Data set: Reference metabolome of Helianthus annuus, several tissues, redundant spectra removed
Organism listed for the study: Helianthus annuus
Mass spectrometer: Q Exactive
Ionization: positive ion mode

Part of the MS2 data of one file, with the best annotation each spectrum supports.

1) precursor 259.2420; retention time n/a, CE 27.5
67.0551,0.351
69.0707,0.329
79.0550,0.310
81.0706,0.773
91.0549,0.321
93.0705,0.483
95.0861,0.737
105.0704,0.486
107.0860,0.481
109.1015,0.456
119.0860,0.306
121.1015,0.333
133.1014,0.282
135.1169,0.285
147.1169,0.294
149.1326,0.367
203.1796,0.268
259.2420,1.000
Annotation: Composition C19H31+; not identified further.
Peaks: 67.0551 C5H7+ | 69.0707 C5H9+ | 79.0550 C6H7+ | 81.0706 C6H9+ | 91.0549 C7H7+ | 93.0705 C7H9+ | 95.0861 C7H11+ | 105.0704 C8H9+ | 107.0860 C8H11+ | 109.1015 C8H13+ | 119.0860 C9H11+ | 121.1015 C9H13+ | 133.1014 C10H13+ | 135.1169 C10H15+ | 147.1169 C11H15+ | 149.1326 C11H17+ | 203.1796 C15H23+ (loss of C4H8) | 259.2420 C19H31+ (precursor)

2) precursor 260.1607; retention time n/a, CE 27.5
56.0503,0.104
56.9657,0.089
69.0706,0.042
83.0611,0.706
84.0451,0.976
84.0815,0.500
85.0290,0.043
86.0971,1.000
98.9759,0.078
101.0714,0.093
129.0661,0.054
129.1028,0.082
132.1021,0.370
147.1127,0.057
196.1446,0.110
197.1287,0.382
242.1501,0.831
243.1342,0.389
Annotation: Likely formula C11H21N3O4 ([M+H]+, ion C11H22N3O4+). Class: Carboxylic acids and derivatives.
Peaks: 56.0503 C3H6N+ | 69.0706 C5H9+ | 83.0611 C4H7N2+ | 84.0451 C4H6NO+ | 84.0815 C5H10N+ | 85.0290 C4H5O2+ | 86.0971 C5H12N+ | 101.0714 C4H9N2O+ | 129.0661 C5H9N2O2+ | 129.1028 C6H13N2O+ | 132.1021 C6H14NO2+ | 147.1127 C6H15N2O2+ | 196.1446 C10H18N3O+ (loss of CH2O2 + H2O) | 197.1287 C10H17N2O2+ (loss of CH5NO2) | 242.1501 C11H20N3O3+ (loss of H2O) | 243.1342 C11H19N2O4+ (loss of NH3)
Structure candidates for C11H21N3O4 [M+H]+, most likely first: Gln-Ile, CCC(C)C(NC(=O)C(N)CCC(N)=O)C(=O)O, p=0.10 | Gln-Leu, CC(C)CC(NC(=O)C(N)CCC(N)=O)C(=O)O, p=0.06 | something else, p=0.84

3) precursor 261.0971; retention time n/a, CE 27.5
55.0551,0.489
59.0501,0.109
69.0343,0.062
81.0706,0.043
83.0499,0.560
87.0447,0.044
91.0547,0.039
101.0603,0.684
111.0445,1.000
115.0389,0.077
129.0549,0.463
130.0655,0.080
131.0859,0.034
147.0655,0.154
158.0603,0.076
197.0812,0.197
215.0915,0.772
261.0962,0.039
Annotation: Likely formula C11H16O7 ([M+H]+, ion C11H17O7+).
Peaks: 55.0551 C4H7+ | 59.0501 C3H7O+ | 69.0343 C4H5O+ | 81.0706 C6H9+ | 83.0499 C5H7O+ | 87.0447 C4H7O2+ | 101.0603 C5H9O2+ | 111.0445 C6H7O2+ | 115.0389 C5H7O3+ | 129.0549 C6H9O3+ | 147.0655 C6H11O4+ | 197.0812 C10H13O4+ (loss of CH2O2 + H2O) | 215.0915 C10H15O5+ (loss of CH2O2) | 261.0962 C11H17O7+ (precursor)
Structure candidates for C11H16O7 [M+H]+, most likely first: 6-(4-carboxybutanoyloxy)-6-oxohexanoic acid, O=C(O)CCCCC(=O)OC(=O)CCCC(=O)O, p=0.46 | O=C(O)CCCC(=O)OC1COC2C(O)COC12, p=0.04 | something else, p=0.50

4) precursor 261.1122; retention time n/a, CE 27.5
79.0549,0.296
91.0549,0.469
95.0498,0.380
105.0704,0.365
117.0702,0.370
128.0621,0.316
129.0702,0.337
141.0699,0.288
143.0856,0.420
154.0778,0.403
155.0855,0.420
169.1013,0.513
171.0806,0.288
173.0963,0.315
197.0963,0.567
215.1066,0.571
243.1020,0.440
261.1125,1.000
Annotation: Composition C15H17O4+; not identified further.
Peaks: 79.0549 C6H7+ | 91.0549 C7H7+ | 95.0498 C6H7O+ | 105.0704 C8H9+ | 117.0702 C9H9+ | 128.0621 C10H8+• | 129.0702 C10H9+ | 141.0699 C11H9+ | 143.0856 C11H11+ | 154.0778 C12H10+• | 155.0855 C12H11+ | 169.1013 C13H13+ (loss of C2H4O4) | 171.0806 C12H11O+ (loss of C3H6O3) | 173.0963 C12H13O+ (loss of C3H4O3) | 197.0963 C14H13O+ (loss of CH2O2 + H2O) | 215.1066 C14H15O2+ (loss of CH2O2) | 243.1020 C15H15O3+ (loss of H2O) | 261.1125 C15H17O4+ (precursor)

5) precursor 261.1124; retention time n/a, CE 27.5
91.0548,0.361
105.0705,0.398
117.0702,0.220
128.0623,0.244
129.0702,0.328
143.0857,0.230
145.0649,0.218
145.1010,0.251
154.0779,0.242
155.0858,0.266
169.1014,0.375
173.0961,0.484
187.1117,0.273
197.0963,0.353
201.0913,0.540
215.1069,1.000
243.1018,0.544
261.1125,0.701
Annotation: Composition C15H17O4+; not identified further.
Peaks: 91.0548 C7H7+ | 105.0705 C8H9+ | 117.0702 C9H9+ | 128.0623 C10H8+• | 129.0702 C10H9+ | 143.0857 C11H11+ | 145.0649 C10H9O+ | 145.1010 C11H13+ | 154.0779 C12H10+• | 155.0858 C12H11+ | 169.1014 C13H13+ (loss of C2H4O4) | 173.0961 C12H13O+ (loss of C3H4O3) | 187.1117 C13H15O+ (loss of C2H2O3) | 197.0963 C14H13O+ (loss of CH2O2 + H2O) | 201.0913 C13H13O2+ (loss of C2H4O2) | 215.1069 C14H15O2+ (loss of CH2O2) | 243.1018 C15H15O3+ (loss of H2O) | 261.1125 C15H17O4+ (precursor)

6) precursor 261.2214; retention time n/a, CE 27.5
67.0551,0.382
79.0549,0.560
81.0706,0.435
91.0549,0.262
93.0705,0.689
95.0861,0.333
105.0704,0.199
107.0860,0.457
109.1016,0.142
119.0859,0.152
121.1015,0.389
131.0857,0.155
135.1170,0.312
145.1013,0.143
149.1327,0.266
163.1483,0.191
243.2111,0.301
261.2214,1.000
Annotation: Composition C18H29O+; not identified further.
Peaks: 67.0551 C5H7+ | 79.0549 C6H7+ | 81.0706 C6H9+ | 91.0549 C7H7+ | 93.0705 C7H9+ | 95.0861 C7H11+ | 105.0704 C8H9+ | 107.0860 C8H11+ | 109.1016 C8H13+ | 119.0859 C9H11+ | 121.1015 C9H13+ | 131.0857 C10H11+ | 135.1170 C10H15+ | 145.1013 C11H13+ | 149.1327 C11H17+ | 163.1483 C12H19+ (loss of C6H10O) | 243.2111 C18H27+ (loss of H2O) | 261.2214 C18H29O+ (precursor)

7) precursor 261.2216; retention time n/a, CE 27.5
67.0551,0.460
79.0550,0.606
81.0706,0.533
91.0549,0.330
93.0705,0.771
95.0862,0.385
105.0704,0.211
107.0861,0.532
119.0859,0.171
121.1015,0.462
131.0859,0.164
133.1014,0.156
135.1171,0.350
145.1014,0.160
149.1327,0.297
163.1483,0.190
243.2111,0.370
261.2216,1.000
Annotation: Composition C18H29O+; not identified further.
Peaks: 67.0551 C5H7+ | 79.0550 C6H7+ | 81.0706 C6H9+ | 91.0549 C7H7+ | 93.0705 C7H9+ | 95.0862 C7H11+ | 105.0704 C8H9+ | 107.0861 C8H11+ | 119.0859 C9H11+ | 121.1015 C9H13+ | 131.0859 C10H11+ | 133.1014 C10H13+ | 135.1171 C10H15+ | 145.1014 C11H13+ | 149.1327 C11H17+ | 163.1483 C12H19+ (loss of C6H10O) | 243.2111 C18H27+ (loss of H2O) | 261.2216 C18H29O+ (precursor)

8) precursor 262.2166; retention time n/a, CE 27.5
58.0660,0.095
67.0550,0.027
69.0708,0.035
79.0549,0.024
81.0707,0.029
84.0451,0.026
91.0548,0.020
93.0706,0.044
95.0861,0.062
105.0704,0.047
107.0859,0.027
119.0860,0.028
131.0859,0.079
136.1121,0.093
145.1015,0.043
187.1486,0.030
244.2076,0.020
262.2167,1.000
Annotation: Composition C17H28NO+; not identified further.
Peaks: 58.0660 C3H8N+ | 67.0550 C5H7+ | 69.0708 C5H9+ | 79.0549 C6H7+ | 81.0707 C6H9+ | 84.0451 C4H6NO+ | 91.0548 C7H7+ | 93.0706 C7H9+ | 95.0861 C7H11+ | 105.0704 C8H9+ | 107.0859 C8H11+ | 119.0860 C9H11+ | 131.0859 C10H11+ | 136.1121 C9H14N+ | 145.1015 C11H13+ | 187.1486 C14H19+ (loss of C3H9NO) | 244.2076 C17H26N+ (loss of H2O) | 262.2167 C17H28NO+ (precursor)

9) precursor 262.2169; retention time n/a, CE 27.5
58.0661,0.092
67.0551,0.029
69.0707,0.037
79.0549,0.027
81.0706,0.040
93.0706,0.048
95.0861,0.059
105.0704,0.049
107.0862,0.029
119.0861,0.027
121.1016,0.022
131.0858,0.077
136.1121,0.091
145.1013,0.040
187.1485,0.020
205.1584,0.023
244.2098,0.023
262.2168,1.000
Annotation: Composition C17H28NO+; not identified further.
Peaks: 58.0661 C3H8N+ | 67.0551 C5H7+ | 69.0707 C5H9+ | 79.0549 C6H7+ | 81.0706 C6H9+ | 93.0706 C7H9+ | 95.0861 C7H11+ | 105.0704 C8H9+ | 107.0862 C8H11+ | 119.0861 C9H11+ | 121.1016 C9H13+ | 131.0858 C10H11+ | 136.1121 C9H14N+ | 145.1013 C11H13+ | 187.1485 C14H19+ (loss of C3H9NO) | 205.1584 C14H21O+ (loss of C3H7N) | 262.2168 C17H28NO+ (precursor)

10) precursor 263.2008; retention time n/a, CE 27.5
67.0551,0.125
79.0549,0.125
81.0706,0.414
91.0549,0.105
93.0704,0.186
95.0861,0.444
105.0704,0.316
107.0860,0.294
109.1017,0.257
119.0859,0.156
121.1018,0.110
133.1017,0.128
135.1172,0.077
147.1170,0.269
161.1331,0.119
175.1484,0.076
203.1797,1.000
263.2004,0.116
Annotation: Composition C17H27O2+; not identified further. Class: Prenol lipids.
Peaks: 67.0551 C5H7+ | 79.0549 C6H7+ | 81.0706 C6H9+ | 91.0549 C7H7+ | 93.0704 C7H9+ | 95.0861 C7H11+ | 105.0704 C8H9+ | 107.0860 C8H11+ | 109.1017 C8H13+ | 119.0859 C9H11+ | 121.1018 C9H13+ | 133.1017 C10H13+ | 135.1172 C10H15+ | 147.1170 C11H15+ | 161.1331 C12H17+ | 175.1484 C13H19+ (loss of C4H8O2) | 203.1797 C15H23+ (loss of C2H4O2) | 263.2004 C17H27O2+ (precursor)

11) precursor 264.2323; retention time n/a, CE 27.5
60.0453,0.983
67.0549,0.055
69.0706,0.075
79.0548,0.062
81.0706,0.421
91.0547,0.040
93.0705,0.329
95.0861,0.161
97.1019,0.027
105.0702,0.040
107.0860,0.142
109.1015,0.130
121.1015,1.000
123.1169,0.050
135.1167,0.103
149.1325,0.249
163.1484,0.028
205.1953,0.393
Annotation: Composition C17H30NO+; not identified further. Class: Prenol lipids.
Peaks: 60.0453 C2H6NO+ | 67.0549 C5H7+ | 69.0706 C5H9+ | 79.0548 C6H7+ | 81.0706 C6H9+ | 91.0547 C7H7+ | 93.0705 C7H9+ | 95.0861 C7H11+ | 105.0702 C8H9+ | 107.0860 C8H11+ | 109.1015 C8H13+ | 121.1015 C9H13+ | 123.1169 C9H15+ | 135.1167 C10H15+ | 149.1325 C11H17+ | 205.1953 C15H25+ (loss of C2H5NO)
Structure candidates for C17H29NO [M+H]+, most likely first: CC(=O)NC1(C)CCC(C(C)=CC=CC(C)C)CC1, p=0.16 | CC(=O)NC(C)(CCC=C(C)C)C1CC=C(C)CC1 (in silico), p=0.06 | CC(=O)NC12CCCC(C)(CCC3C1CC3(C)C)C2, p=0.04 | something else, p=0.74

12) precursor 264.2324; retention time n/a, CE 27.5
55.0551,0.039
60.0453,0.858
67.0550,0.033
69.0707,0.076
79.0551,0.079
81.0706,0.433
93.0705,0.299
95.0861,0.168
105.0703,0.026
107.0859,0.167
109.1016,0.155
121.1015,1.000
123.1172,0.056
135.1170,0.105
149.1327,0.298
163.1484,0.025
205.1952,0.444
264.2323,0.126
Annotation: Composition C17H30NO+; not identified further. Class: Prenol lipids.
Peaks: 60.0453 C2H6NO+ | 69.0707 C5H9+ | 79.0551 C6H7+ | 81.0706 C6H9+ | 93.0705 C7H9+ | 95.0861 C7H11+ | 107.0859 C8H11+ | 109.1016 C8H13+ | 121.1015 C9H13+ | 123.1172 C9H15+ | 135.1170 C10H15+ | 149.1327 C11H17+ | 205.1952 C15H25+ (loss of C2H5NO) | 264.2323 C17H30NO+ (precursor)
Structure candidates for C17H29NO [M+H]+, most likely first: CC(=O)NC1(C)CCC(C(C)=CC=CC(C)C)CC1, p=0.16 | CC(=O)NC(C)(CCC=C(C)C)C1CC=C(C)CC1 (in silico), p=0.06 | CC(=O)NC12CCCC(C)(CCC3C1CC3(C)C)C2, p=0.04 | something else, p=0.74

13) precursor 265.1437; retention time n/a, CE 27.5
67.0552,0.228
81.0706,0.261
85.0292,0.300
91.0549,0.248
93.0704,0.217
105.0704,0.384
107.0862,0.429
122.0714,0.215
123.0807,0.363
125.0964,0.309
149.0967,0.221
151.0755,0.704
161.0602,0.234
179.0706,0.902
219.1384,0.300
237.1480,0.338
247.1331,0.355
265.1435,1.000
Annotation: Composition C15H21O4+; not identified further.
Peaks: 67.0552 C5H7+ | 81.0706 C6H9+ | 85.0292 C4H5O2+ | 91.0549 C7H7+ | 93.0704 C7H9+ | 105.0704 C8H9+ | 107.0862 C8H11+ | 123.0807 C8H11O+ | 125.0964 C8H13O+ | 149.0967 C10H13O+ | 151.0755 C9H11O2+ | 161.0602 C10H9O2+ | 179.0706 C10H11O3+ (loss of C5H10O) | 219.1384 C14H19O2+ (loss of CH2O2) | 247.1331 C15H19O3+ (loss of H2O) | 265.1435 C15H21O4+ (precursor)

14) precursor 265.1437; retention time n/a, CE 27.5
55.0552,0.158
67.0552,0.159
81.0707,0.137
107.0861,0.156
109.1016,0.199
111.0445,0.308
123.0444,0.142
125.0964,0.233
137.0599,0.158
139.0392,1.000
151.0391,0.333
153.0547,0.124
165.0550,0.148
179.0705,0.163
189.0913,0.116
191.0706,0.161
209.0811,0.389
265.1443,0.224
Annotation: Composition C15H21O4+; not identified further.
Peaks: 55.0552 C4H7+ | 67.0552 C5H7+ | 81.0707 C6H9+ | 107.0861 C8H11+ | 109.1016 C8H13+ | 111.0445 C6H7O2+ | 123.0444 C7H7O2+ | 125.0964 C8H13O+ | 137.0599 C8H9O2+ | 139.0392 C7H7O3+ | 151.0391 C8H7O3+ | 153.0547 C8H9O3+ | 165.0550 C9H9O3+ | 179.0705 C10H11O3+ (loss of C5H10O) | 189.0913 C12H13O2+ (loss of C3H8O2) | 191.0706 C11H11O3+ (loss of C4H10O) | 209.0811 C11H13O4+ (loss of C4H8) | 265.1443 C15H21O4+ (precursor)

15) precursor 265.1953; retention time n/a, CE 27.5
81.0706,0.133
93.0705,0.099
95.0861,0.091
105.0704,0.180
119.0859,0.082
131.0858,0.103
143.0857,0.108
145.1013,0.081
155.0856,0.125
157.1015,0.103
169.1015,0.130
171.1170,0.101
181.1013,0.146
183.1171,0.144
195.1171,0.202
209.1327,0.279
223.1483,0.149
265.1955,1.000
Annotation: Composition C20H25+; not identified further.
Peaks: 81.0706 C6H9+ | 93.0705 C7H9+ | 95.0861 C7H11+ | 105.0704 C8H9+ | 119.0859 C9H11+ | 131.0858 C10H11+ | 143.0857 C11H11+ | 145.1013 C11H13+ | 155.0856 C12H11+ | 157.1015 C12H13+ | 169.1015 C13H13+ (loss of C7H12) | 171.1170 C13H15+ (loss of C7H10) | 181.1013 C14H13+ (loss of C6H12) | 183.1171 C14H15+ (loss of C6H10) | 195.1171 C15H15+ (loss of C5H10) | 209.1327 C16H17+ (loss of C4H8) | 223.1483 C17H19+ (loss of C3H6) | 265.1955 C20H25+ (precursor)
Structure candidates for C20H28O2 [M+H-2H2O]+, most likely first: C=C(C)c1ccc2c(c1)C(O)CC1C(C)(CO)CCCC21C, p=0.13 | something else, p=0.87

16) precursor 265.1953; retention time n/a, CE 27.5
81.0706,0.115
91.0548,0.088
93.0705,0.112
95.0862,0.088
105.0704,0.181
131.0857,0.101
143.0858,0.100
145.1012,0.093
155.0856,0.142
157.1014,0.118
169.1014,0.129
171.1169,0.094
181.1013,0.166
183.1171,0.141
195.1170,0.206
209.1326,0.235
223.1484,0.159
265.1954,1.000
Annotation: Composition C20H25+; not identified further.
Peaks: 81.0706 C6H9+ | 91.0548 C7H7+ | 93.0705 C7H9+ | 95.0862 C7H11+ | 105.0704 C8H9+ | 131.0857 C10H11+ | 143.0858 C11H11+ | 145.1012 C11H13+ | 155.0856 C12H11+ | 157.1014 C12H13+ | 169.1014 C13H13+ (loss of C7H12) | 171.1169 C13H15+ (loss of C7H10) | 181.1013 C14H13+ (loss of C6H12) | 183.1171 C14H15+ (loss of C6H10) | 195.1170 C15H15+ (loss of C5H10) | 209.1326 C16H17+ (loss of C4H8) | 223.1484 C17H19+ (loss of C3H6) | 265.1954 C20H25+ (precursor)
Structure candidates for C20H28O2 [M+H-2H2O]+, most likely first: C=C(C)c1ccc2c(c1)C(O)CC1C(C)(CO)CCCC21C, p=0.13 | something else, p=0.87

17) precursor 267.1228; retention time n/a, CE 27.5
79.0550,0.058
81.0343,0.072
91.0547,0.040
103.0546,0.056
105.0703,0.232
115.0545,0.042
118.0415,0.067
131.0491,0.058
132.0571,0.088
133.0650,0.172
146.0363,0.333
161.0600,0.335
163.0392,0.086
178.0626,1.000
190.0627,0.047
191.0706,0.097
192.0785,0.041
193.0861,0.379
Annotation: Composition C14H19O5+; not identified further.
Peaks: 79.0550 C6H7+ | 81.0343 C5H5O+ | 91.0547 C7H7+ | 103.0546 C8H7+ | 105.0703 C8H9+ | 115.0545 C9H7+ | 131.0491 C9H7O+ | 133.0650 C9H9O+ | 146.0363 C9H6O2+• | 161.0600 C10H9O2+ | 163.0392 C9H7O3+ | 178.0626 C10H10O3+• | 191.0706 C11H11O3+ (loss of C3H8O2) | 193.0861 C11H13O3+ (loss of C3H6O2)

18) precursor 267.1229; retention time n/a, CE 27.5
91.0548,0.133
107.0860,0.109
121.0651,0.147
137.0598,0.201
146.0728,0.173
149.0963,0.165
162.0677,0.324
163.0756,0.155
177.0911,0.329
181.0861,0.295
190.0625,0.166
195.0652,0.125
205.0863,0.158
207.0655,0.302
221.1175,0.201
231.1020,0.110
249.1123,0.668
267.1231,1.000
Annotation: Likely formula C14H18O5 ([M+H]+, ion C14H19O5+).
Peaks: 91.0548 C7H7+ | 107.0860 C8H11+ | 121.0651 C8H9O+ | 137.0598 C8H9O2+ | 146.0728 C10H10O+• | 149.0963 C10H13O+ | 162.0677 C10H10O2+• | 163.0756 C10H11O2+ | 177.0911 C11H13O2+ (loss of C3H6O3) | 181.0861 C10H13O3+ (loss of C4H6O2) | 190.0625 C11H10O3+• | 195.0652 C10H11O4+ (loss of C4H8O) | 205.0863 C12H13O3+ (loss of C2H6O2) | 207.0655 C11H11O4+ (loss of C3H8O) | 221.1175 C13H17O3+ (loss of CH2O2) | 231.1020 C14H15O3+ (loss of 2 H2O) | 249.1123 C14H17O4+ (loss of H2O) | 267.1231 C14H19O5+ (precursor)

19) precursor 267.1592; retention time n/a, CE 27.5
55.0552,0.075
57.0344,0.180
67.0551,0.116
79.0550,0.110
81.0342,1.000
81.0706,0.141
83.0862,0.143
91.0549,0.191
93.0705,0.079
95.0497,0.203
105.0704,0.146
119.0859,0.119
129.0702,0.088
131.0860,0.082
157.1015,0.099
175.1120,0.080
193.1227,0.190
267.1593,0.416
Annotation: Composition C15H23O4+; not identified further.
Peaks: 55.0552 C4H7+ | 57.0344 C3H5O+ | 67.0551 C5H7+ | 79.0550 C6H7+ | 81.0342 C5H5O+ | 81.0706 C6H9+ | 83.0862 C6H11+ | 91.0549 C7H7+ | 93.0705 C7H9+ | 95.0497 C6H7O+ | 105.0704 C8H9+ | 119.0859 C9H11+ | 129.0702 C10H9+ | 131.0860 C10H11+ | 157.1015 C12H13+ | 175.1120 C12H15O+ (loss of C3H8O3) | 193.1227 C12H17O2+ (loss of C3H6O2) | 267.1593 C15H23O4+ (precursor)

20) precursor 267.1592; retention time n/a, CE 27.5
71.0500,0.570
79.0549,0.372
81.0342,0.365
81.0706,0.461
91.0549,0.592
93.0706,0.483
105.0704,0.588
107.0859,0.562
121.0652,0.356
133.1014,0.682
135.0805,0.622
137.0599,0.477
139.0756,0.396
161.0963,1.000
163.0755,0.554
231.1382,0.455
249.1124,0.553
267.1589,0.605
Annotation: Composition C15H23O4+; not identified further.
Peaks: 71.0500 C4H7O+ | 79.0549 C6H7+ | 81.0342 C5H5O+ | 81.0706 C6H9+ | 91.0549 C7H7+ | 93.0706 C7H9+ | 105.0704 C8H9+ | 107.0859 C8H11+ | 121.0652 C8H9O+ | 133.1014 C10H13+ | 135.0805 C9H11O+ | 137.0599 C8H9O2+ | 139.0756 C8H11O2+ | 161.0963 C11H13O+ | 163.0755 C10H11O2+ | 231.1382 C15H19O2+ (loss of 2 H2O) | 267.1589 C15H23O4+ (precursor)

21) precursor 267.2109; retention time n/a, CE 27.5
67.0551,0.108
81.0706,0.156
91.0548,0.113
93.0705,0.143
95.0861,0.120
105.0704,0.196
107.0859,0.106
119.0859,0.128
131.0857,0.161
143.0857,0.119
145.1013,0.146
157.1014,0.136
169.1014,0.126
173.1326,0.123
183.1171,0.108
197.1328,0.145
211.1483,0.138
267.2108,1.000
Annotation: Composition C20H27+; not identified further.
Peaks: 67.0551 C5H7+ | 81.0706 C6H9+ | 91.0548 C7H7+ | 93.0705 C7H9+ | 95.0861 C7H11+ | 105.0704 C8H9+ | 107.0859 C8H11+ | 119.0859 C9H11+ | 131.0857 C10H11+ | 143.0857 C11H11+ | 145.1013 C11H13+ | 157.1014 C12H13+ | 169.1014 C13H13+ (loss of C7H14) | 173.1326 C13H17+ (loss of C7H10) | 183.1171 C14H15+ (loss of C6H12) | 197.1328 C15H17+ (loss of C5H10) | 211.1483 C16H19+ (loss of C4H8) | 267.2108 C20H27+ (precursor)

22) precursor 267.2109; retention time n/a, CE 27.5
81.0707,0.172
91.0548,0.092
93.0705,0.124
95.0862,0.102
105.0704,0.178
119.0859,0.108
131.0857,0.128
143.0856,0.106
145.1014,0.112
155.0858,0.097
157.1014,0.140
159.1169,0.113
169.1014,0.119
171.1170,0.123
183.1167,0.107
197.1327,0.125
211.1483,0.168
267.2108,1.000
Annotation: Composition C20H27+; not identified further.
Peaks: 81.0707 C6H9+ | 91.0548 C7H7+ | 93.0705 C7H9+ | 95.0862 C7H11+ | 105.0704 C8H9+ | 119.0859 C9H11+ | 131.0857 C10H11+ | 143.0856 C11H11+ | 145.1014 C11H13+ | 155.0858 C12H11+ | 157.1014 C12H13+ | 159.1169 C12H15+ | 169.1014 C13H13+ (loss of C7H14) | 171.1170 C13H15+ (loss of C7H12) | 183.1167 C14H15+ (loss of C6H12) | 197.1327 C15H17+ (loss of C5H10) | 211.1483 C16H19+ (loss of C4H8) | 267.2108 C20H27+ (precursor)

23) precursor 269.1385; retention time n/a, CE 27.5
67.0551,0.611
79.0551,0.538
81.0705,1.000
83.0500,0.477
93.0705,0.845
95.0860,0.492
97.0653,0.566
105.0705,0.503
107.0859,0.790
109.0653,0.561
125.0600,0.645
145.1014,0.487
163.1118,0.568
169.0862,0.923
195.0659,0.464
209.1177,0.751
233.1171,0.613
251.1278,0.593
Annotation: Composition C14H21O5+; not identified further.
Peaks: 67.0551 C5H7+ | 79.0551 C6H7+ | 81.0705 C6H9+ | 83.0500 C5H7O+ | 93.0705 C7H9+ | 95.0860 C7H11+ | 97.0653 C6H9O+ | 105.0705 C8H9+ | 107.0859 C8H11+ | 109.0653 C7H9O+ | 125.0600 C7H9O2+ | 145.1014 C11H13+ | 163.1118 C11H15O+ | 169.0862 C9H13O3+ | 195.0659 C10H11O4+ (loss of C4H10O) | 209.1177 C12H17O3+ (loss of C2H4O2) | 233.1171 C14H17O3+ (loss of 2 H2O) | 251.1278 C14H19O4+ (loss of H2O)

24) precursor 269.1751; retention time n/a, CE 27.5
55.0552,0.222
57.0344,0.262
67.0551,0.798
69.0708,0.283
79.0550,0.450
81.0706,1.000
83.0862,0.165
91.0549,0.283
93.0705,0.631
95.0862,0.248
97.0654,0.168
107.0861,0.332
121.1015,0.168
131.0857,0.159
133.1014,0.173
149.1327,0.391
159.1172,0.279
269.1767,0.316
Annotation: Composition C15H25O4+; not identified further.
Peaks: 55.0552 C4H7+ | 57.0344 C3H5O+ | 67.0551 C5H7+ | 69.0708 C5H9+ | 79.0550 C6H7+ | 81.0706 C6H9+ | 83.0862 C6H11+ | 91.0549 C7H7+ | 93.0705 C7H9+ | 95.0862 C7H11+ | 97.0654 C6H9O+ | 107.0861 C8H11+ | 121.1015 C9H13+ | 131.0857 C10H11+ | 133.1014 C10H13+ | 149.1327 C11H17+ | 159.1172 C12H15+ | 269.1767 C15H25O4+ (precursor)

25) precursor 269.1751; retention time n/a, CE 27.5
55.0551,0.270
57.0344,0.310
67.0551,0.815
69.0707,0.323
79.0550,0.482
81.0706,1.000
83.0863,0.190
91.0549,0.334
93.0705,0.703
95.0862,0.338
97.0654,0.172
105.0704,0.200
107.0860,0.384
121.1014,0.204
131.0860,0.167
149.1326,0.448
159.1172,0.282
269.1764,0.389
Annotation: Composition C15H25O4+; not identified further.
Peaks: 55.0551 C4H7+ | 57.0344 C3H5O+ | 67.0551 C5H7+ | 69.0707 C5H9+ | 79.0550 C6H7+ | 81.0706 C6H9+ | 83.0863 C6H11+ | 91.0549 C7H7+ | 93.0705 C7H9+ | 95.0862 C7H11+ | 97.0654 C6H9O+ | 105.0704 C8H9+ | 107.0860 C8H11+ | 121.1014 C9H13+ | 131.0860 C10H11+ | 149.1326 C11H17+ | 159.1172 C12H15+ | 269.1764 C15H25O4+ (precursor)

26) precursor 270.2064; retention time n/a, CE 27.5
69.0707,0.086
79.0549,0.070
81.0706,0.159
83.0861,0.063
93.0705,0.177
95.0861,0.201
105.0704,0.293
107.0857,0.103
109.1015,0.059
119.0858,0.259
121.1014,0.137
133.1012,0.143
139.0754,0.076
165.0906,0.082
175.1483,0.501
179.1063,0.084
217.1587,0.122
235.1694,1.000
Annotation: Likely formula C15H24O3 ([M+NH4]+, ion C15H28NO3+).
Peaks: 69.0707 C5H9+ | 79.0549 C6H7+ | 81.0706 C6H9+ | 83.0861 C6H11+ | 93.0705 C7H9+ | 95.0861 C7H11+ | 105.0704 C8H9+ | 107.0857 C8H11+ | 109.1015 C8H13+ | 119.0858 C9H11+ | 121.1014 C9H13+ | 133.1012 C10H13+ | 139.0754 C8H11O2+ | 175.1483 C13H19+ (loss of C2H9NO3) | 217.1587 C15H21O+ (loss of 2 H2O + NH3) | 235.1694 C15H23O2+ (loss of H2O + NH3)

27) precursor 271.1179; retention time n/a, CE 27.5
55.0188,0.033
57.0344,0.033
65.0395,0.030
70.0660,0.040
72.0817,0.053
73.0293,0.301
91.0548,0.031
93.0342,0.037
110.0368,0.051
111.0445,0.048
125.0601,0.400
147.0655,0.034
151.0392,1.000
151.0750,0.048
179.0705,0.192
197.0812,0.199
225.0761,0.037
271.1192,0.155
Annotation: Likely formula C13H18O6 ([M+H]+, ion C13H19O6+). Class: Organooxygen compounds.
Peaks: 73.0293 C3H5O2+ | 111.0445 C6H7O2+ | 125.0601 C7H9O2+ | 151.0392 C8H7O3+ | 151.0750 C9H11O2+ | 179.0705 C10H11O3+ (loss of C3H8O3) | 197.0812 C10H13O4+ (loss of C3H6O2) | 271.1192 C13H19O6+ (precursor)
Structure candidates for C13H18O6 [M+H]+, most likely first: COc1cc(C(=O)CCOCC(O)CO)ccc1O (in silico), p=0.18 | something else, p=0.82

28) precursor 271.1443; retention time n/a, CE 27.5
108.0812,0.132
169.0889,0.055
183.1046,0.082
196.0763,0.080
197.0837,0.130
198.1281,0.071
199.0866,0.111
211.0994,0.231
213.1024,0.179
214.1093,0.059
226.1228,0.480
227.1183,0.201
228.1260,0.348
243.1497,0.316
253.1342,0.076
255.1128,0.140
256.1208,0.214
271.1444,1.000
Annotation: Likely formula C16H18N2O2 ([M+H]+, ion C16H19N2O2+).
Peaks: 108.0812 C7H10N+ | 169.0889 C12H11N+• | 183.1046 C13H13N+• | 196.0763 C13H10NO+ (loss of C3H9NO) | 197.0837 C13H11NO+• | 198.1281 C14H16N+ (loss of C2H3NO2) | 199.0866 C12H11N2O+ (loss of C4H8O) | 211.0994 C14H13NO+• | 213.1024 C13H13N2O+ (loss of C3H6O) | 226.1228 C15H16NO+ (loss of CH3NO) | 227.1183 C14H15N2O+ (loss of C2H4O) | 228.1260 C14H16N2O+• | 243.1497 C15H19N2O+ (loss of CO) | 253.1342 C16H17N2O+ (loss of H2O) | 255.1128 C15H15N2O2+ (loss of CH4) | 256.1208 C15H16N2O2+• | 271.1444 C16H19N2O2+ (precursor)

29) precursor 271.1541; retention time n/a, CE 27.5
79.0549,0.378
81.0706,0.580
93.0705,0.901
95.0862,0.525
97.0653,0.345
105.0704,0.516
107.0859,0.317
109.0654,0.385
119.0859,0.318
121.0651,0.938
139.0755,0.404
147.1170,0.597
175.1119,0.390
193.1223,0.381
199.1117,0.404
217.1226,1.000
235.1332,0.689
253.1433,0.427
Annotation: Composition C14H23O5+; not identified further.
Peaks: 79.0549 C6H7+ | 81.0706 C6H9+ | 93.0705 C7H9+ | 95.0862 C7H11+ | 97.0653 C6H9O+ | 105.0704 C8H9+ | 107.0859 C8H11+ | 109.0654 C7H9O+ | 119.0859 C9H11+ | 121.0651 C8H9O+ | 139.0755 C8H11O2+ | 147.1170 C11H15+ | 175.1119 C12H15O+ (loss of C2H8O4) | 193.1223 C12H17O2+ (loss of C2H6O3) | 199.1117 C14H15O+ (loss of H8O4) | 217.1226 C14H17O2+ (loss of 3 H2O) | 235.1332 C14H19O3+ (loss of 2 H2O) | 253.1433 C14H21O4+ (loss of H2O)
